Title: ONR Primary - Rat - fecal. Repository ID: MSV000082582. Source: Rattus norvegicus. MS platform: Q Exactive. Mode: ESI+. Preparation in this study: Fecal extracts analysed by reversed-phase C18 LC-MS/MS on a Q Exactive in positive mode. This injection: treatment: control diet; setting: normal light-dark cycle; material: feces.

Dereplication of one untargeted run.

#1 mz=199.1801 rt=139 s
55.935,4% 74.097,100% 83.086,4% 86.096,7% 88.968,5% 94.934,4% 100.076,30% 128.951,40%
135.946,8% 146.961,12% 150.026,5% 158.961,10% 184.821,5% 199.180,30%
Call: C11H23N2O+; most likely C11H22N2O as [M+H]+. No structure assigned. Class: Organic carbonic acids and derivatives. Estimated probability 0.97.
Peak assignments: 199.180: C11H23N2O+ precursor | 100.076: C5H10NO+ (C6H13N lost) | 86.096: C5H12N+ (C6H11NO lost) | 83.086: C6H11+ (C5H12N2O lost) | 74.097: C4H12N+ (C7H11NO lost)
Ranked candidates for C11H22N2O [M+H]+: 0.18 3-cyclohexyl-1,1-diethylurea, CCN(CC)C(=O)NC1CCCCC1 | 0.82 not listed

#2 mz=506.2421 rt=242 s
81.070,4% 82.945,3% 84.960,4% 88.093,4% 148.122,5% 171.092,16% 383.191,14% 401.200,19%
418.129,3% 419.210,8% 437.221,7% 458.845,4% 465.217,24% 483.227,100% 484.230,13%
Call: No confident match or formula.

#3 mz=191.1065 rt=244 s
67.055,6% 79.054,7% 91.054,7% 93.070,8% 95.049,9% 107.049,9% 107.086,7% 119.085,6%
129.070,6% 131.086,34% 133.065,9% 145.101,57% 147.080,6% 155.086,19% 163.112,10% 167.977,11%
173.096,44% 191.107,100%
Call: Ion formula C12H15O2+; adduct and structure open. Estimated probability 1.00.
Peak assignments: 191.107: C12H15O2+ precursor | 173.096: C12H13O+ (H2O lost) | 163.112: C11H15O+ (CO lost) | 155.086: C12H11+ (2 H2O lost) | 147.080: C10H11O+ (C2H4O lost) | 145.101: C11H13+ (CH2O2 lost) | 133.065: C9H9O+ (C3H6O lost) | 131.086: C10H11+ (C2H4O2 lost) | 129.070: C10H9+ (C2H6O2 lost) | 119.085: C9H11+ (C3H4O2 lost) | 107.086: C8H11+ (C4H4O2 lost) | 107.049: C7H7O+ (C5H8O lost) | 95.049: C6H7O+ (C6H8O lost) | 93.070: C7H9+ (C5H6O2 lost) | 91.054: C7H7+ (C5H8O2 lost) | 79.054: C6H7+ (C6H8O2 lost) | 67.055: C5H7+ (C7H8O2 lost)

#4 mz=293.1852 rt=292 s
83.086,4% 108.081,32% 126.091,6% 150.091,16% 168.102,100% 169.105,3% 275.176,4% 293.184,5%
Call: Ion formula C16H25N2O3+; adduct and structure open. Estimated probability 0.98.
Peak assignments: 293.184: C16H25N2O3+ precursor | 275.176: C16H23N2O2+ (H2O lost) | 168.102: C9H14NO2+ (C7H11NO lost) | 150.091: C9H12NO+ (C7H13NO2 lost) | 126.091: C7H12NO+ (C9H13NO2 lost) | 108.081: C7H10N+ (C9H15NO3 lost) | 83.086: C6H11+

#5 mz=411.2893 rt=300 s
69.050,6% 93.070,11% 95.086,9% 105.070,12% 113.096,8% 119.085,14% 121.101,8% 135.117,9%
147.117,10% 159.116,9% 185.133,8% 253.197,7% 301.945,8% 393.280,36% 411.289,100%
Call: Ion formula C27H39O3+; adduct and structure open. Estimated probability 0.99.
Peak assignments: 411.289: C27H39O3+ precursor | 393.280: C27H37O2+ (H2O lost) | 185.133: C14H17+ | 159.116: C12H15+ | 147.117: C11H15+ | 135.117: C10H15+ | 121.101: C9H13+ | 119.085: C9H11+ | 113.096: C7H13O+ | 105.070: C8H9+ | 95.086: C7H11+ | 93.070: C7H9+

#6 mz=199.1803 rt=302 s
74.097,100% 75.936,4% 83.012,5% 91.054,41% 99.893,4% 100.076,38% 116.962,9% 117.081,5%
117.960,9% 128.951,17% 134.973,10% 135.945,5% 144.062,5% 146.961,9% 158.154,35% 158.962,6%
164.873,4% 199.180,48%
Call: Ion formula C11H23N2O+; adduct and structure open. Class: Organic carbonic acids and derivatives. Estimated probability 0.96.
Peak assignments: 199.180: C11H23N2O+ precursor | 158.154: C9H20NO+ (C2H3N lost) | 100.076: C5H10NO+ (C6H13N lost) | 91.054: C7H7+ (C4H16N2O lost) | 74.097: C4H12N+ (C7H11NO lost)

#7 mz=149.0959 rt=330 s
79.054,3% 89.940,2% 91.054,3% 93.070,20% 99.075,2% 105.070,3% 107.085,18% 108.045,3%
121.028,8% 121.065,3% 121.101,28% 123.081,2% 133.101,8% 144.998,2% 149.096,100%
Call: Ion formula C10H13O+; adduct and structure open. Estimated probability 1.00.
Peak assignments: 149.096: C10H13O+ precursor | 123.081: C8H11O+ (C2H2 lost) | 121.101: C9H13+ (CO lost) | 121.065: C8H9O+ (C2H4 lost) | 107.085: C8H11+ (C2H2O lost) | 105.070: C8H9+ (C2H4O lost) | 93.070: C7H9+ (C3H4O lost) | 91.054: C7H7+ (C3H6O lost) | 79.054: C6H7+ (C4H6O lost)

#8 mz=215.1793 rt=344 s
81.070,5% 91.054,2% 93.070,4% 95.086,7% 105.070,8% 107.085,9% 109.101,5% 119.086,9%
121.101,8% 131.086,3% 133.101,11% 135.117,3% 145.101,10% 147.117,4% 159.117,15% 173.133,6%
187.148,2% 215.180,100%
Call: Ion formula C16H23+; adduct and structure open. Estimated probability 1.00.
Peak assignments: 215.180: C16H23+ precursor | 187.148: C14H19+ (C2H4 lost) | 173.133: C13H17+ (C3H6 lost) | 159.117: C12H15+ (C4H8 lost) | 147.117: C11H15+ (C5H8 lost) | 145.101: C11H13+ (C5H10 lost) | 135.117: C10H15+ (C6H8 lost) | 133.101: C10H13+ (C6H10 lost) | 131.086: C10H11+ (C6H12 lost) | 121.101: C9H13+ (C7H10 lost) | 119.086: C9H11+ (C7H12 lost) | 109.101: C8H13+ (C8H10 lost) | 107.085: C8H11+ (C8H12 lost) | 105.070: C8H9+ (C8H14 lost) | 95.086: C7H11+ (C9H12 lost) | 93.070: C7H9+ (C9H14 lost) | 91.054: C7H7+ (C9H16 lost) | 81.070: C6H9+ (C10H14 lost)

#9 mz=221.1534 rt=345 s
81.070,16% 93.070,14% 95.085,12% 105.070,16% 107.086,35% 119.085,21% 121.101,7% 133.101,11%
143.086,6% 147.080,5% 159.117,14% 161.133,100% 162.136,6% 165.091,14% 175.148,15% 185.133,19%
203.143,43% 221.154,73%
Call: Ion formula C14H21O2+; adduct and structure open. Estimated probability 1.00.
Peak assignments: 221.154: C14H21O2+ precursor | 203.143: C14H19O+ (H2O lost) | 185.133: C14H17+ (2 H2O lost) | 175.148: C13H19+ (CH2O2 lost) | 165.091: C10H13O2+ (C4H8 lost) | 161.133: C12H17+ (C2H4O2 lost) | 159.117: C12H15+ (C2H6O2 lost) | 147.080: C10H11O+ (C4H10O lost) | 143.086: C11H11+ (C3H10O2 lost) | 133.101: C10H13+ (C4H8O2 lost) | 121.101: C9H13+ (C5H8O2 lost) | 119.085: C9H11+ (C5H10O2 lost) | 107.086: C8H11+ (C6H10O2 lost) | 105.070: C8H9+ (C6H12O2 lost) | 95.085: C7H11+ (C7H10O2 lost) | 93.070: C7H9+ (C7H12O2 lost) | 81.070: C6H9+ (C8H12O2 lost)

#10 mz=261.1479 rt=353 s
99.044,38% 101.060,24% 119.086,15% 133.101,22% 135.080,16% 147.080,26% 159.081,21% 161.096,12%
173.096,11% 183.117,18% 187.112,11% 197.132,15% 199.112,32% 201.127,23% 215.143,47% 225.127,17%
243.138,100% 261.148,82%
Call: Ion formula C16H21O3+; adduct and structure open. Estimated probability 1.00.
Peak assignments: 261.148: C16H21O3+ precursor | 243.138: C16H19O2+ (H2O lost) | 225.127: C16H17O+ (2 H2O lost) | 215.143: C15H19O+ (CH2O2 lost) | 201.127: C14H17O+ (C2H4O2 lost) | 199.112: C14H15O+ (C2H6O2 lost) | 197.132: C15H17+ (CH2O2 + H2O lost) | 187.112: C13H15O+ (C3H6O2 lost) | 183.117: C14H15+ (C2H6O3 lost) | 173.096: C12H13O+ (C4H8O2 lost) | 161.096: C11H13O+ (C5H8O2 lost) | 159.081: C11H11O+ (C5H10O2 lost) | 147.080: C10H11O+ (C6H10O2 lost) | 135.080: C9H11O+ (C7H10O2 lost) | 133.101: C10H13+ (C6H8O3 lost) | 119.086: C9H11+ (C7H10O3 lost) | 101.060: C5H9O2+ (C11H12O lost) | 99.044: C5H7O2+ (C11H14O lost)

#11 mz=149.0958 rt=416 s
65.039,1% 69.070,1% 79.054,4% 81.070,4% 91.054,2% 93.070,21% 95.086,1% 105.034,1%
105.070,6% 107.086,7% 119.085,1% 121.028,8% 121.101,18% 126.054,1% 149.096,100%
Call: Ion formula C10H13O+; adduct and structure open. Possibly formed in the source. Estimated probability 1.00.
Peak assignments: 149.096: C10H13O+ precursor | 121.101: C9H13+ (CO lost) | 119.085: C9H11+ (CH2O lost) | 107.086: C8H11+ (C2H2O lost) | 105.070: C8H9+ (C2H4O lost) | 105.034: C7H5O+ (C3H8 lost) | 93.070: C7H9+ (C3H4O lost) | 91.054: C7H7+ (C3H6O lost) | 81.070: C6H9+ (C4H4O lost) | 79.054: C6H7+ (C4H6O lost) | 69.070: C5H9+ (C5H4O lost) | 65.039: C5H5+ (C5H8O lost)

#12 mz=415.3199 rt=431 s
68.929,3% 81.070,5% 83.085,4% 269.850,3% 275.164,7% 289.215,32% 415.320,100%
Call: Ion formula C27H43O3+; adduct and structure open. Estimated probability 0.99.
Peak assignments: 415.320: C27H43O3+ precursor | 289.215: C19H29O2+ (C8H14O lost) | 275.164: C17H23O3+ (C10H20 lost) | 83.085: C6H11+ | 81.070: C6H9+
Ranked candidates for C27H42O3 [M+H]+: 0.11 CCCCCCC(C)(C)c1cc2c(c3c1CCCO3)C1CC(O)CCC1C(C)(C)O2 | 0.89 not listed
